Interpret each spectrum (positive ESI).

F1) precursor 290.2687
<10%: [56.050 [C3H6N+], 57.071 [C4H9+], 58.066 [C3H8N+], 71.086 [C5H11+], 74.061 [C3H8NO+], 118.086 [C5H12NO2+], 122.081 [C4H12NO3+]]
10-50%: [88.076 [C4H10NO+], 242.247 [C15H32NO+ (CH4O2 lost)]]
>50%: [290.268 [C16H36NO3+ (precursor)]]
Annotation: Composition C16H36NO3+; not identified further. Likely class: Organonitrogen compounds. RT 5.2 min.

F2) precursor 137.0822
<10%: [54.035 [C3H4N+ (C3H5N3 lost)], 67.955, 68.050, 82.054, 109.076, 110.079, 121.870]
10-50%: [55.030 [C2H3N2+ (C4H6N2 lost)], 69.045 [C3H5N2+ (C3H4N2 lost)], 95.061 [C5H7N2+ (CH2N2 lost)], 96.056 [C4H6N3+ (C2H3N lost)], 97.064, 110.072 [C5H8N3+ (HCN lost)]]
>50%: [137.082 [C6H9N4+ (precursor)]]
Annotation: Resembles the [M+H-H2O]+ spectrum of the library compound (CCc1noc(C2CN=CNC2)n1, m/z 163.0978); the precursor differs by -C2H2. Ion formula C6H9N4+. The scaffold is a hypothesis. RT 9.6 min.

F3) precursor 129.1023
<10%: [84.045 [C4H6NO+ (C2H7N lost)], 85.076 [C4H9N2+ (C2H4O lost)], 86.061 [C4H8NO+ (C2H5N lost)], 86.097 [C5H12N+ (HNCO lost)], 112.088]
10-50%: [70.066 [C4H8N+ (C2H5NO lost)], 71.050 [C4H7O+ (C2H6N2 lost)], 71.069, 83.061 [C4H7N2+ (C2H6O lost)], 87.056 [C3H7N2O+ (C3H6 lost)], 87.092 [C4H11N2+ (C2H2O lost)], 88.076 [C4H10NO+ (C2H3N lost)], 111.092 [C6H11N2+ (H2O lost)], 112.076 [C6H10NO+ (NH3 lost)], 129.102 [C6H13N2O+ (precursor)]]
>50%: [59.061 [C2H7N2+ (C4H6O lost)], 60.045 [C2H6NO+ (C4H7N lost)], 112.095]
Annotation: Ion C6H13N2O+, likely [M+H]+ of C6H12N2O; structure open. RT 9.9 min.

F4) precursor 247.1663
<10%: [84.960]
10-50%: [182.956, 200.966]
>50%: [124.087 [C6H10N3+]]
Annotation: Composition C12H19N6+; not identified further. RT 12.5 min.

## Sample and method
Instrument: Q Exactive Plus
Run details: setting: city: Wilmington; extract: methanol/dichloromethane/ethyl acetate/acetonitrile 1:1:1:1; state: NC; method: C18 reverse phase, positive mode, Q Exactive Plus; material: backyard soil
Study: Universtiy of Oklahoma USA soils 2019
